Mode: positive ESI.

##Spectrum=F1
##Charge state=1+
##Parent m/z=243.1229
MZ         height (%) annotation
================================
71.0494    10         C4H7O+
81.0700    10         C6H9+
93.0699    9          C7H9+
99.0441    12         C5H7O2+
99.0805    9          C6H11O+
101.0598   12         C5H9O2+
107.0856   14         C8H11+
109.1014   15         C8H13+
111.0806   11         C7H11O+
119.0858   74         C9H11+
121.1014   14         C9H13+
123.0806   20         C8H11O+
125.0964   17         C8H13O+
133.1015   22         C10H13+
135.0808   11         C9H11O+
137.0965   20         C9H13O+
147.0807   11         C10H11O+ (loss of C2H8O4)
149.0963   16         C10H13O+ (loss of C2H6O4)
151.1120   14         C10H15O+ (loss of C2H4O4)
161.0961   38         C11H13O+ (loss of CH6O4)
165.0912   60         C10H13O2+ (loss of C2H6O3)
179.1069   100        C11H15O2+ (loss of CH2O2 + H2O)
180.1102   14
189.0914   18         C12H13O2+ (loss of 3 H2O)
207.1019   24         C12H15O3+ (loss of 2 H2O)
207.1383   20
209.1538   15
225.1122   16         C12H17O4+ (loss of H2O)
Call: C12H19O5+; most likely C12H18O5 as [M+H]+. No structure assigned. Confidence 0.89. Observed at 2.7 min.

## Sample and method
Species: Homo sapiens
MS platform: Q Exactive
Study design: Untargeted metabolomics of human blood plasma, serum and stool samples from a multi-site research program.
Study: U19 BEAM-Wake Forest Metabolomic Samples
